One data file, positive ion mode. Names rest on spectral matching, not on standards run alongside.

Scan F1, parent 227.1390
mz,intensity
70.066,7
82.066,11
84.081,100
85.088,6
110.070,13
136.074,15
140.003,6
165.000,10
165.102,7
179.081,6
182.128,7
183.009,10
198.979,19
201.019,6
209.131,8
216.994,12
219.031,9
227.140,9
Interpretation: Composition C11H19N2O3+; not identified further. Confidence 0.92. RT = 0.5 min.
Peak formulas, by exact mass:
70.066: C4H8N+
82.066: C5H8N+
84.081: C5H10N+
165.102: C9H13N2O+ (C2H6O2 lost)
179.081: C9H11N2O2+ (C2H8O lost)
227.140: C11H19N2O3+ precursor

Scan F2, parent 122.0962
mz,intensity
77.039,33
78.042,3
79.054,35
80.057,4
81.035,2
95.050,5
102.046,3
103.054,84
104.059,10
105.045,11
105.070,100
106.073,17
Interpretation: Composition C8H12N+; not identified further. Possibly formed in the source. Confidence 1.00. RT = 0.9 min.
Peak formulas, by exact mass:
77.039: C6H5+ (C2H7N lost)
79.054: C6H7+ (C2H5N lost)
105.070: C8H9+ (NH3 lost)

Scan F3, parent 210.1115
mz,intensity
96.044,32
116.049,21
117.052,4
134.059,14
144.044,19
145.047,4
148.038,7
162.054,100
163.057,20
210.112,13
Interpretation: Composition C11H16NO3+; not identified further. Confidence 0.99. RT = 2.5 min.
Peak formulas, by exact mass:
96.044: C5H6NO+
116.049: C8H6N+ (C3H10O3 lost)
134.059: C8H8NO+ (C3H8O2 lost)
144.044: C9H6NO+ (C2H10O2 lost)
148.038: C8H6NO2+ (C3H10O lost)
162.054: C9H8NO2+ (C2H8O lost)
210.112: C11H16NO3+ precursor

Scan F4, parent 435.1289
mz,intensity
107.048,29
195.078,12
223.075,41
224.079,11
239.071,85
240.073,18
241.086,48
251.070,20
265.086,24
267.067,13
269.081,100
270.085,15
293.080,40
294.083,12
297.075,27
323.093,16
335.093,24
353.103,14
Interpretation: C21H23O10+; most likely C21H22O10 as [M+H]+. No structure assigned. Confidence 0.98. RT = 2.6 min.
Ranked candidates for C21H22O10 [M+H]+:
O=C1c2ccc(O)c(C3OC(CO)C(O)C(O)C3O)c2OC1(O)Cc1ccc(O)cc1 (24%)
other (76%)
Peak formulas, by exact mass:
107.048: C7H7O+
223.075: C15H11O2+
239.071: C15H11O3+
241.086: C15H13O3+
251.070: C16H11O3+
265.086: C17H13O3+
269.081: C16H13O4+
293.080: C18H13O4+
297.075: C17H13O5+
353.103: C20H17O6+ (CH6O4 lost)

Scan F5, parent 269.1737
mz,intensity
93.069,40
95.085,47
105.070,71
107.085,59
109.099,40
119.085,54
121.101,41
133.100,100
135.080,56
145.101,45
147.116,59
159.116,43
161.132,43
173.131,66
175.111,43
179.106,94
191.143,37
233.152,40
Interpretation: Composition C15H25O4+; not identified further. Class: Prenol lipids. Confidence 1.00. RT = 2.9 min.
Ranked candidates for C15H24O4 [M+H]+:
Deoxydihydro-artemisinin, CC1CCC2C(C)C(O)OC3OC4(C)CCC1C32O4 (6%)
CC1CCC2C(C)COC3OC4(C)CCC1C32OO4 (4%)
other (90%)
Peak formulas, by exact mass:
93.069: C7H9+
95.085: C7H11+
105.070: C8H9+
107.085: C8H11+
119.085: C9H11+
121.101: C9H13+
133.100: C10H13+
135.080: C9H11O+
145.101: C11H13+
147.116: C11H15+
159.116: C12H15+
161.132: C12H17+
173.131: C13H17+ (C2H8O4 lost)
175.111: C12H15O+ (C3H10O3 lost)
179.106: C11H15O2+ (C4H10O2 lost)
191.143: C13H19O+ (C2H6O3 lost)
233.152: C15H21O2+ (2 H2O lost)

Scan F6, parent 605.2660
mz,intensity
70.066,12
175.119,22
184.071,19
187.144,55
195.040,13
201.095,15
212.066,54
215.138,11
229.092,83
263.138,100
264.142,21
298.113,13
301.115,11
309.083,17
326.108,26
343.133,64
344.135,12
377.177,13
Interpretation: C26H37N8O9+; most likely C26H36N8O9 as [M+H]+. No structure assigned. Confidence 0.90. RT = 2.9 min.
Ranked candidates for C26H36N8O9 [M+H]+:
NC(=O)CC(N)C(=O)NC(CC(N)=O)C(=O)NC(CC(N)=O)C(=O)N1CCCC1C(=O)NC(Cc1ccccc1)C(=O)O (in silico) (23%)
other (77%)
Peak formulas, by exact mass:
70.066: C4H8N+
175.119: C6H15N4O2+
184.071: C7H10N3O3+
187.144: C9H19N2O2+
195.040: C8H7N2O4+
212.066: C8H10N3O4+
326.108: C12H16N5O6+

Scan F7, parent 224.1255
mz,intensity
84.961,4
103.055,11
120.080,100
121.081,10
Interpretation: Composition C10H19NNaO3+; not identified further. Another ion of the same compound would help confirm this. Confidence 0.95. RT = 3.8 min.
Peak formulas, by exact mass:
120.080: C8H10N+

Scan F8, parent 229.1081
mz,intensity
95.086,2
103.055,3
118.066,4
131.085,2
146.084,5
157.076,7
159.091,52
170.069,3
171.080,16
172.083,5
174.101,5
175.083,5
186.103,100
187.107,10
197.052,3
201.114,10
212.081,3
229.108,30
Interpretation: C12H13N4O+; most likely C12H12N4O as [M+H]+. No structure assigned. Confidence 0.93. RT = 4.0 min.
Peak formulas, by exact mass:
157.076: C10H9N2+ (C2H4N2O lost)
159.091: C10H11N2+ (C2H2N2O lost)
186.103: C11H12N3+ (HNCO lost)
201.114: C11H13N4+ (CO lost)
229.108: C12H13N4O+ precursor

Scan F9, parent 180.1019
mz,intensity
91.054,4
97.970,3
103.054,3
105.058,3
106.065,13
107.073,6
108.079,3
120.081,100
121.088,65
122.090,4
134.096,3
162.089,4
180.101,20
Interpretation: C10H14NO2+; most likely C10H13NO2 as [M+H]+. No structure assigned. Class: Pyridines and derivatives. Confidence 0.81. RT = 4.4 min.
Peak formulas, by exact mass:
106.065: C7H8N+ (C3H6O2 lost)
120.081: C8H10N+ (C2H4O2 lost)
121.088: C8H11N+•
180.101: C10H14NO2+ precursor

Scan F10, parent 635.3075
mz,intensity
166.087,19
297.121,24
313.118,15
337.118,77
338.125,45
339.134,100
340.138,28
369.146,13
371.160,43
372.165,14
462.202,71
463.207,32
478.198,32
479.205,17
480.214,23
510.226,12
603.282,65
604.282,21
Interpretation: C34H43N4O8+; most likely C34H42N4O8 as [M+H]+. No structure assigned. Class: Tetrapyrroles and derivatives. Confidence 0.96. RT = 4.4 min.
Ranked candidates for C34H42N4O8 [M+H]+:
CCC1=C(C)C(Cc2[nH]c(C3c4[nH]c(CC5NC(=O)C(C)=C5CCO)c(C)c4C(=O)C3C(=O)OC)c(CCC(=O)O)c2C)NC1=O (in silico) (21%)
other (79%)
Peak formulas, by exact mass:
297.121: C14H19NO6+•
313.118: C17H17N2O4+
337.118: C19H17N2O4+
338.125: C19H18N2O4+•
339.134: C19H19N2O4+
369.146: C23H19N3O2+•
371.160: C20H23N2O5+
462.202: C26H28N3O5+
479.205: C28H31O7+
510.226: C32H32NO5+
603.282: C33H39N4O7+ (CH4O lost)

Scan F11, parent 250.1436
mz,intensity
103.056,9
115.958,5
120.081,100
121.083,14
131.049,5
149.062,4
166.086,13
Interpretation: Composition C14H20NO3+; not identified further. Class: Carboxylic acids and derivatives. Confidence 1.00. RT = 4.4 min.
Peak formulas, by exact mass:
120.081: C8H10N+
131.049: C9H7O+
166.086: C9H12NO2+ (C5H8O lost)

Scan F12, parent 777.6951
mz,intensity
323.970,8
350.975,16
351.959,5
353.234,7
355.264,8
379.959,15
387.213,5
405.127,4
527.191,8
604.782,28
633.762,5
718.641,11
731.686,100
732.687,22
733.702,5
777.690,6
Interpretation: Composition C47H94NaO6+; not identified further. Class: Carboxylic acids and derivatives. Confidence 0.92. RT = 4.8 min.
Peak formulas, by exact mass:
731.686: C46H92NaO4+ (CH2O2 lost)
733.702: C46H94NaO4+ (CO2 lost)
777.690: C47H94NaO6+ precursor

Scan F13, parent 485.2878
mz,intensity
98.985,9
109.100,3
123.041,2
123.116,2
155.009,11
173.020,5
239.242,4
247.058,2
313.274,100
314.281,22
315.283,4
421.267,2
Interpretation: LPG 16:0, C22H45O9P, [M+H]+ (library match). RT = 7.0 min.
Peak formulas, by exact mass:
173.020: C3H10O6P+
247.058: C6H16O8P+
313.274: C19H37O3+

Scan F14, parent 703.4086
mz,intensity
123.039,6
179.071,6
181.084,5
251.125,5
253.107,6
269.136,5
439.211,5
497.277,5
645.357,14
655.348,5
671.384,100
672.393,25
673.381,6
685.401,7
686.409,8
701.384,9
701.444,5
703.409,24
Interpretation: Formula only (level 4): C32H53F3N8O6, [M+H]+. RT = 10.5 min.
Peak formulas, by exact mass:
123.039: C2H7N2O4+
253.107: C13H17O5+
645.357: C30H48F3N6O6+ (C2H6N2 lost)
671.384: C31H50F3N8O5+ (CH4O lost)
672.393: C31H51F3N8O5+•
685.401: C32H52F3N8O5+ (H2O lost)
703.409: C32H54F3N8O6+ precursor

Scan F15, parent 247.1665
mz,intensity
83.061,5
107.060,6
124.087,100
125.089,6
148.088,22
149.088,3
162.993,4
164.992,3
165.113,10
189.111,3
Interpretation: Composition C12H19N6+; not identified further. Another ion of the same compound would help confirm this. Confidence 0.95. RT = 12.1 min.
Peak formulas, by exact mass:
83.061: C4H7N2+
107.060: C6H7N2+
124.087: C6H10N3+
165.113: C8H13N4+ (C4H6N2 lost)

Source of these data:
Source: Acinonyx jubatus
Acquired on: maXis
Study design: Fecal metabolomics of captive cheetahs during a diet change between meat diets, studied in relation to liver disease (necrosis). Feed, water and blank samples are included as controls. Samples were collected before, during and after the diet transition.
This injection: method: C18 positive ESI maXis; material: feces; time: DAY 102; health: healthy
Study: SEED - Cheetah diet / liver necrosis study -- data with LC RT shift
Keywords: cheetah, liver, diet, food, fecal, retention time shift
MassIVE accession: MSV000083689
